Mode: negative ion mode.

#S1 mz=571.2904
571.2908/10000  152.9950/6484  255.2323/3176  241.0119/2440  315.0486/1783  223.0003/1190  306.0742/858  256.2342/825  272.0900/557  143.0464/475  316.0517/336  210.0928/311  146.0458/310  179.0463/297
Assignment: lysophosphatidylinositol; LPI 16:0; C25H49O12P; [M-H]-. The spectrum gives chain length, not branching or attachment site. Retention 6.1 min.
Assigned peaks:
  m/z 143.0464 C3H12O4P-
  m/z 152.9950 C3H6O5P-
  m/z 179.0463 C6H12O4P-
  m/z 223.0003 C6H8O7P-
  m/z 241.0119 C6H10O8P-
  m/z 255.2323 C16H31O2-
  m/z 315.0486 C9H16O10P-
  m/z 571.2908 C25H48O12P- precursor

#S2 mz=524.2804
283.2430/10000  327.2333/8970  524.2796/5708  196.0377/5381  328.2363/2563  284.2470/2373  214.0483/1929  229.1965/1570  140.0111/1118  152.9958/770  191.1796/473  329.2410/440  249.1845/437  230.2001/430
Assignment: Lipid: LPE 22:6 (C27H44NO7P, [M-H]-). Retention 6.4 min.
Assigned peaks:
  m/z 140.0111 C2H7NO4P-
  m/z 152.9958 C3H6O5P-
  m/z 191.1796 C14H23-
  m/z 196.0377 C5H11NO5P-
  m/z 214.0483 C5H13NO6P-
  m/z 229.1965 C17H25-
  m/z 249.1845 C16H25O2-
  m/z 283.2430 C21H31-
  m/z 524.2796 C27H43NO7P- precursor

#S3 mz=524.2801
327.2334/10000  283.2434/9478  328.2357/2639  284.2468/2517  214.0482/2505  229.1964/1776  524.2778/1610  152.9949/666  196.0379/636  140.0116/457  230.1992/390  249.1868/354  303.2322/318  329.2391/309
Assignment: [M-H]- of LPE 22:6, C27H44NO7P (rule-based lipid annotation). Retention 6.3 min.
Assigned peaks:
  m/z 140.0116 C2H7NO4P-
  m/z 152.9949 C3H6O5P-
  m/z 196.0379 C5H11NO5P-
  m/z 214.0482 C5H13NO6P-
  m/z 229.1964 C17H25-
  m/z 283.2434 C21H31-
  m/z 524.2778 C27H43NO7P- precursor

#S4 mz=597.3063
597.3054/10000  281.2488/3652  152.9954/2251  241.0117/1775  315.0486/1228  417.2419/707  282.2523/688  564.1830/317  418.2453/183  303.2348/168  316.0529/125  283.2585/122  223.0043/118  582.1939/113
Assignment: Lipid: LPI 18:1 (C27H51O12P, [M-H]-). The chain is known only by its carbons and double bonds. Retention 6.4 min.
Assigned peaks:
  m/z 152.9954 C3H6O5P-
  m/z 241.0117 C6H10O8P-
  m/z 281.2488 C18H33O2-
  m/z 417.2419 C21H38O6P- loss of C6H12O6
  m/z 597.3054 C27H50O12P- precursor

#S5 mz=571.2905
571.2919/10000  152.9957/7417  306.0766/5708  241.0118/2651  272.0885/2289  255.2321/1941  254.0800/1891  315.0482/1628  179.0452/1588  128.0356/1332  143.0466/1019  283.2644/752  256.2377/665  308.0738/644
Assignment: Fragments are those of a lysophosphatidylinositol. Mass fits LPI 16:0, C25H49O12P, as [M-H]-. The spectrum gives chain length, not branching or attachment site. Retention 6.1 min.
Assigned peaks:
  m/z 143.0466 C3H12O4P-
  m/z 152.9957 C3H6O5P-
  m/z 241.0118 C6H10O8P-
  m/z 255.2321 C16H31O2-
  m/z 315.0482 C9H16O10P-
  m/z 571.2919 C25H48O12P- precursor

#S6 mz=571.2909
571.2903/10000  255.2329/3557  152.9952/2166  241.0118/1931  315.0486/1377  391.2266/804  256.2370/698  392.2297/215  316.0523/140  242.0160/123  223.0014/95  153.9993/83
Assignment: Level 3: LPI 16:0 | C25H49O12P | [M-H]-. The spectrum gives chain length, not branching or attachment site. Retention 6.2 min.
Assigned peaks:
  m/z 152.9952 C3H6O5P-
  m/z 241.0118 C6H10O8P-
  m/z 255.2329 C16H31O2-
  m/z 315.0486 C9H16O10P-
  m/z 391.2266 C19H36O6P- loss of C6H12O6
  m/z 571.2903 C25H48O12P- precursor

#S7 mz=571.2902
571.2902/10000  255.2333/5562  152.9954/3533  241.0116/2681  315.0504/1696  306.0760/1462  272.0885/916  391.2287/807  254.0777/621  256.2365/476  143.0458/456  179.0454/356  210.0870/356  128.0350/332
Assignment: Fragments are those of a lysophosphatidylinositol. Mass fits LPI 16:0, C25H49O12P, as [M-H]-. Branching and the place of the chain on the backbone are not determined. Retention 6.1 min.
Assigned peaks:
  m/z 152.9954 C3H6O5P-
  m/z 241.0116 C6H10O8P-
  m/z 255.2333 C16H31O2-
  m/z 315.0504 C9H16O10P-
  m/z 391.2287 C19H36O6P- loss of C6H12O6
  m/z 571.2902 C25H48O12P- precursor

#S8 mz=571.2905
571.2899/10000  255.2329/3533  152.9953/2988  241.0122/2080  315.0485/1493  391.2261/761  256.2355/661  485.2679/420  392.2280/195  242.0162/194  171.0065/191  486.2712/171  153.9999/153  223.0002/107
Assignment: LPI 16:0, C25H49O12P, [M-H]-; lysophosphatidylinositol by its class-specific fragments. The spectrum gives chain length, not branching or attachment site. Retention 6.3 min.
Assigned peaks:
  m/z 152.9953 C3H6O5P-
  m/z 171.0065 C3H8O6P-
  m/z 255.2329 C16H31O2-
  m/z 315.0485 C9H16O10P-
  m/z 391.2261 C19H36O6P- loss of C6H12O6
  m/z 571.2899 C25H48O12P- precursor

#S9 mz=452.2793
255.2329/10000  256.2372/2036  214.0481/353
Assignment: Level 3: LPE 16:0 | C21H44NO7P | [M-H]-. The spectrum gives chain length, not branching or attachment site. Retention 6.7 min.
Assigned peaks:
  m/z 255.2329 C16H31O2- loss of C5H12NO5P

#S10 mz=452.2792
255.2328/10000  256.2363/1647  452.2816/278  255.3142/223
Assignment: lysophosphatidylethanolamine; LPE 16:0; C21H44NO7P; [M-H]-. The spectrum gives chain length, not branching or attachment site. Retention 6.6 min.
Assigned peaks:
  m/z 255.2328 C16H31O2- loss of C5H12NO5P
  m/z 452.2816 C21H43NO7P- precursor

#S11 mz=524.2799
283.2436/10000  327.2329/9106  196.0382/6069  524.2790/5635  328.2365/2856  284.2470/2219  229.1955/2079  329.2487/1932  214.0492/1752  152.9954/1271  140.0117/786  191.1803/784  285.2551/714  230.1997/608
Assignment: lysophosphatidylethanolamine; LPE 22:6; C27H44NO7P; [M-H]-. Retention 6.4 min.
Assigned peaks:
  m/z 140.0117 C2H7NO4P-
  m/z 152.9954 C3H6O5P-
  m/z 191.1803 C14H23-
  m/z 196.0382 C5H11NO5P-
  m/z 229.1955 C17H25-
  m/z 283.2436 C21H31-
  m/z 329.2487 C22H33O2- loss of C5H10NO5P
  m/z 524.2790 C27H43NO7P- precursor

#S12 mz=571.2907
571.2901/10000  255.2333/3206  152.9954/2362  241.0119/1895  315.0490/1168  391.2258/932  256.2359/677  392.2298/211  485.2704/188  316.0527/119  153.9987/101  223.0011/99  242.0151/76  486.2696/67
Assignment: LPI 16:0, C25H49O12P, [M-H]-; lysophosphatidylinositol by its class-specific fragments. The spectrum gives chain length, not branching or attachment site. Retention 6.3 min.
Assigned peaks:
  m/z 152.9954 C3H6O5P-
  m/z 241.0119 C6H10O8P-
  m/z 255.2333 C16H31O2-
  m/z 315.0490 C9H16O10P-
  m/z 391.2258 C19H36O6P- loss of C6H12O6
  m/z 571.2901 C25H48O12P- precursor

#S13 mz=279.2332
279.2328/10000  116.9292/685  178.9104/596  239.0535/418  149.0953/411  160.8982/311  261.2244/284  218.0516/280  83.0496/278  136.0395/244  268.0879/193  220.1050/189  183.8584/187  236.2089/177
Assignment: Unknown. Retention 6.6 min.

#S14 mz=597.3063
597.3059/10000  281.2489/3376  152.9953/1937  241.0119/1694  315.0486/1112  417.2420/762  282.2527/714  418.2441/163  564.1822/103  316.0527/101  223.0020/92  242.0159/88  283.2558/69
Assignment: Fragments are those of a lysophosphatidylinositol. Mass fits LPI 18:1, C27H51O12P, as [M-H]-. Double-bond position and branching are not determined. Retention 6.3 min.
Assigned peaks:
  m/z 152.9953 C3H6O5P-
  m/z 241.0119 C6H10O8P-
  m/z 281.2489 C18H33O2-
  m/z 417.2420 C21H38O6P- loss of C6H12O6
  m/z 597.3059 C27H50O12P- precursor

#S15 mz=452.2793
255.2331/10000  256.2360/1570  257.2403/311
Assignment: [M-H]- of LPE 16:0, C21H44NO7P (rule-based lipid annotation). The spectrum gives chain length, not branching or attachment site. Retention 6.6 min.
Assigned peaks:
  m/z 255.2331 C16H31O2- loss of C5H12NO5P

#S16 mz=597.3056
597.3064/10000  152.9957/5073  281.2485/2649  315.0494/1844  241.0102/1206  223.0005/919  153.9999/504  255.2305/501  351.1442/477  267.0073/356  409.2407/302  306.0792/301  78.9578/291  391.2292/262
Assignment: Lipid: LPI 18:1 (C27H51O12P, [M-H]-). The chain is known only by its carbons and double bonds. Retention 6.2 min.
Assigned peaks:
  m/z 78.9578 O3P-
  m/z 152.9957 C3H6O5P-
  m/z 223.0005 C6H8O7P-
  m/z 241.0102 C6H10O8P-
  m/z 281.2485 C18H33O2-
  m/z 351.1442 C11H28O10P-
  m/z 391.2292 C19H36O6P-
  m/z 409.2407 C19H37O9- loss of C8H13O3P
  m/z 597.3064 C27H50O12P- precursor

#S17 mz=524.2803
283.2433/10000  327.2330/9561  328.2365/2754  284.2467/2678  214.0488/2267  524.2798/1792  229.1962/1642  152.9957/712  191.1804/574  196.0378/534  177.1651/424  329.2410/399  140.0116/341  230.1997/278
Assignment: lysophosphatidylethanolamine; LPE 22:6; C27H44NO7P; [M-H]-. Double-bond position and branching are not determined. Retention 6.3 min.
Assigned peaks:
  m/z 152.9957 C3H6O5P-
  m/z 177.1651 C13H21-
  m/z 191.1804 C14H23-
  m/z 196.0378 C5H11NO5P-
  m/z 214.0488 C5H13NO6P-
  m/z 229.1962 C17H25-
  m/z 283.2433 C21H31-
  m/z 524.2798 C27H43NO7P- precursor

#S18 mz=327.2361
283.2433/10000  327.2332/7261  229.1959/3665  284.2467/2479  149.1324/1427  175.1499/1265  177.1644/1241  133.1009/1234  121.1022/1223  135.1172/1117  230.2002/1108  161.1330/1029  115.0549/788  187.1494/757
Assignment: Tentative: FA 22:6 (C22H32O2, [M-H]-). Double-bond position and branching are not determined. Belongs to fatty acid. Retention 6.4 min.
Assigned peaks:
  m/z 121.1022 C9H13-
  m/z 133.1009 C10H13- loss of C12H18O2
  m/z 135.1172 C10H15- loss of C12H16O2
  m/z 149.1324 C11H17- loss of C11H14O2
  m/z 161.1330 C12H17- loss of C10H14O2
  m/z 175.1499 C13H19- loss of C9H12O2
  m/z 177.1644 C13H21- loss of C9H10O2
  m/z 187.1494 C14H19- loss of C8H12O2
  m/z 229.1959 C17H25- loss of C5H6O2
  m/z 283.2433 C21H31- loss of CO2
  m/z 327.2332 C22H31O2- precursor

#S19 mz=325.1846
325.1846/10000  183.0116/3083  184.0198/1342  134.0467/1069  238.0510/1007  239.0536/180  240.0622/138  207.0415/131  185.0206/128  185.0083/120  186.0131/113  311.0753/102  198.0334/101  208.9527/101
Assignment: C18H29O3S-; most likely C18H30O3S as [M-H]-. No structure assigned. Class: Benzene and substituted derivatives. Retention 6.1 min.
Assigned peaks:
  m/z 183.0116 C8H7O3S- loss of C10H22
  m/z 325.1846 C18H29O3S- precursor
Candidates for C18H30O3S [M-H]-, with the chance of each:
  4-dodecan-3-ylbenzenesulfonic acid, CCCCCCCCCC(CC)c1ccc(S(=O)(=O)O)cc1, p=0.07
  4-dodecan-5-ylbenzenesulfonic acid, CCCCCCCC(CCCC)c1ccc(S(=O)(=O)O)cc1, p=0.07
  other, p=0.86

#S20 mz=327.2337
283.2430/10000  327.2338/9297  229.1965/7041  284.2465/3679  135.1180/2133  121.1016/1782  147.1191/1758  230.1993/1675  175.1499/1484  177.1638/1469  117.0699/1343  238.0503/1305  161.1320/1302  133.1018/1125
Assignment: Lipid FA 22:6 (C22H32O2, [M-H]-); chains and positions are not fixed. Retention 6.3 min.
Assigned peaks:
  m/z 117.0699 C9H9-
  m/z 121.1016 C9H13-
  m/z 133.1018 C10H13- loss of C12H18O2
  m/z 135.1180 C10H15- loss of C12H16O2
  m/z 147.1191 C11H15- loss of C11H16O2
  m/z 175.1499 C13H19- loss of C9H12O2
  m/z 177.1638 C13H21- loss of C9H10O2
  m/z 229.1965 C17H25- loss of C5H6O2
  m/z 283.2430 C21H31- loss of CO2
  m/z 327.2338 C22H31O2- precursor

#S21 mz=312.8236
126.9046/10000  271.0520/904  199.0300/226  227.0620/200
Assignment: No confident match or formula. Retention 6.7 min.

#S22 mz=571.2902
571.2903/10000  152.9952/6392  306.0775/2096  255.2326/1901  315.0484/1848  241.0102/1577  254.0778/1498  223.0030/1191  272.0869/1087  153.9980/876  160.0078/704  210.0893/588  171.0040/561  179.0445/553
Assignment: Lipid: LPI 16:0 (C25H49O12P, [M-H]-). Branching and the place of the chain on the backbone are not determined. Retention 6.1 min.
Assigned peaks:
  m/z 152.9952 C3H6O5P-
  m/z 241.0102 C6H10O8P-
  m/z 255.2326 C16H31O2-
  m/z 315.0484 C9H16O10P-
  m/z 571.2903 C25H48O12P- precursor

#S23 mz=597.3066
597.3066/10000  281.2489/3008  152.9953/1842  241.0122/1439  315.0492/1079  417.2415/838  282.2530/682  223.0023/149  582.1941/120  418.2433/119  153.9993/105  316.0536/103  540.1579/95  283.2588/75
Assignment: Level 3: LPI 18:1 | C27H51O12P | [M-H]-. Double-bond position and branching are not determined. Retention 6.4 min.
Assigned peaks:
  m/z 152.9953 C3H6O5P-
  m/z 281.2489 C18H33O2-
  m/z 417.2415 C21H38O6P- loss of C6H12O6
  m/z 597.3066 C27H50O12P- precursor

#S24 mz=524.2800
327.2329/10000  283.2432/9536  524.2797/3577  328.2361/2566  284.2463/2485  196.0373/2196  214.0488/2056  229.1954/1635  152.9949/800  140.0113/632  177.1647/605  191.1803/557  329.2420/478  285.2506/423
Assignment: Level 3: LPE 22:6 | C27H44NO7P | [M-H]-. The chain is known only by its carbons and double bonds. Retention 6.3 min.
Assigned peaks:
  m/z 140.0113 C2H7NO4P-
  m/z 152.9949 C3H6O5P-
  m/z 177.1647 C13H21-
  m/z 191.1803 C14H23-
  m/z 196.0373 C5H11NO5P-
  m/z 214.0488 C5H13NO6P-
  m/z 229.1954 C17H25-
  m/z 283.2432 C21H31-
  m/z 524.2797 C27H43NO7P- precursor

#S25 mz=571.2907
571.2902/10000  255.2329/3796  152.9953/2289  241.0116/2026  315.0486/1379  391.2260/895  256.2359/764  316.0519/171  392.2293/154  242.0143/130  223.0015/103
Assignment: Level 3: LPI 16:0 | C25H49O12P | [M-H]-. Retention 6.2 min.
Assigned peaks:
  m/z 152.9953 C3H6O5P-
  m/z 241.0116 C6H10O8P-
  m/z 255.2329 C16H31O2-
  m/z 315.0486 C9H16O10P-
  m/z 391.2260 C19H36O6P- loss of C6H12O6
  m/z 571.2902 C25H48O12P- precursor

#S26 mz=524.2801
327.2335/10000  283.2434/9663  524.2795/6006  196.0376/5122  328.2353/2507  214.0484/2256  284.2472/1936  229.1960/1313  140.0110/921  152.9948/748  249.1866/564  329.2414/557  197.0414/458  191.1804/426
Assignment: lysophosphatidylethanolamine; LPE 22:6; C27H44NO7P; [M-H]-. Retention 6.4 min.
Assigned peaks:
  m/z 140.0110 C2H7NO4P-
  m/z 152.9948 C3H6O5P-
  m/z 191.1804 C14H23-
  m/z 196.0376 C5H11NO5P-
  m/z 214.0484 C5H13NO6P-
  m/z 229.1960 C17H25-
  m/z 249.1866 C16H25O2-
  m/z 283.2434 C21H31-
  m/z 524.2795 C27H43NO7P- precursor

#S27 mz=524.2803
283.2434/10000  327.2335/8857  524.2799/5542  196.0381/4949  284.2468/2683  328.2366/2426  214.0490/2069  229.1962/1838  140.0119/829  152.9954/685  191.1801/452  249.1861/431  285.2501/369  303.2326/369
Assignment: lysophosphatidylethanolamine; LPE 22:6; C27H44NO7P; [M-H]-. Retention 6.3 min.
Assigned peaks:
  m/z 140.0119 C2H7NO4P-
  m/z 152.9954 C3H6O5P-
  m/z 191.1801 C14H23-
  m/z 196.0381 C5H11NO5P-
  m/z 229.1962 C17H25-
  m/z 249.1861 C16H25O2-
  m/z 283.2434 C21H31-
  m/z 524.2799 C27H43NO7P- precursor

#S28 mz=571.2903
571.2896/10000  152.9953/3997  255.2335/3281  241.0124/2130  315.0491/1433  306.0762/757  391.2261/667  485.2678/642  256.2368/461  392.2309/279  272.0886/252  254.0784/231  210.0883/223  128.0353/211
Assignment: Lipid: LPI 16:0 (C25H49O12P, [M-H]-). The spectrum gives chain length, not branching or attachment site. Retention 6.3 min.
Assigned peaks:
  m/z 152.9953 C3H6O5P-
  m/z 255.2335 C16H31O2-
  m/z 315.0491 C9H16O10P-
  m/z 391.2261 C19H36O6P- loss of C6H12O6
  m/z 571.2896 C25H48O12P- precursor

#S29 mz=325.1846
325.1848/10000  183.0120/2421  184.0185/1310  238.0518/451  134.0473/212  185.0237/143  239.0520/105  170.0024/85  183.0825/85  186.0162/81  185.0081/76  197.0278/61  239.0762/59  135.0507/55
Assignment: C18H29O3S-; most likely C18H30O3S as [M-H]-. No structure assigned. Class: Benzene and substituted derivatives. Retention 6.0 min.
Assigned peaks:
  m/z 183.0120 C8H7O3S- loss of C10H22
  m/z 325.1848 C18H29O3S- precursor
Candidates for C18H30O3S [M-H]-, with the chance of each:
  4-dodecan-3-ylbenzenesulfonic acid, CCCCCCCCCC(CC)c1ccc(S(=O)(=O)O)cc1, p=0.07
  Dodecylbenzenesulfonic acid, CCCCCCCCCCCCc1ccc(S(=O)(=O)O)cc1, p=0.07
  4-dodecan-2-ylbenzenesulfonic acid, CCCCCCCCCCC(C)c1ccc(S(=O)(=O)O)cc1, p=0.06
  other, p=0.80

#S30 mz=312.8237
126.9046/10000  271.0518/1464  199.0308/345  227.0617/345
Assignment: Unassigned. Retention 6.4 min.

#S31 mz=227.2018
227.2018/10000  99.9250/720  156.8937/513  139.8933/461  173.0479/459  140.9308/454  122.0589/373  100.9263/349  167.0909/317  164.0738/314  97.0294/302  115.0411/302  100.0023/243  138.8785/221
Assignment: No confident match or formula. Retention 6.1 min.

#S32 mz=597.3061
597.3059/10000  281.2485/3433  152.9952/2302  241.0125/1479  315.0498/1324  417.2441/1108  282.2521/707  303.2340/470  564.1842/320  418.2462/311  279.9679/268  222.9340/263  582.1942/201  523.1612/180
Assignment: Fragments are those of a lysophosphatidylinositol. Mass fits LPI 18:1, C27H51O12P, as [M-H]-. Retention 6.4 min.
Assigned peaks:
  m/z 152.9952 C3H6O5P-
  m/z 281.2485 C18H33O2-
  m/z 417.2441 C21H38O6P- loss of C6H12O6
  m/z 597.3059 C27H50O12P- precursor

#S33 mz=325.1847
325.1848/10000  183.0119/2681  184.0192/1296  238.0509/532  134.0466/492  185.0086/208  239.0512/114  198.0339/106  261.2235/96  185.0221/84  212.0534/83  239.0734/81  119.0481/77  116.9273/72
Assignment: C18H29O3S-; most likely C18H30O3S as [M-H]-. No structure assigned. Class: Benzene and substituted derivatives. Retention 6.1 min.
Assigned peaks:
  m/z 183.0119 C8H7O3S- loss of C10H22
  m/z 325.1848 C18H29O3S- precursor
Candidates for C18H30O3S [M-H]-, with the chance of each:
  4-dodecan-3-ylbenzenesulfonic acid, CCCCCCCCCC(CC)c1ccc(S(=O)(=O)O)cc1, p=0.07
  Dodecylbenzenesulfonic acid, CCCCCCCCCCCCc1ccc(S(=O)(=O)O)cc1, p=0.07
  4-dodecan-2-ylbenzenesulfonic acid, CCCCCCCCCCC(C)c1ccc(S(=O)(=O)O)cc1, p=0.06
  other, p=0.80
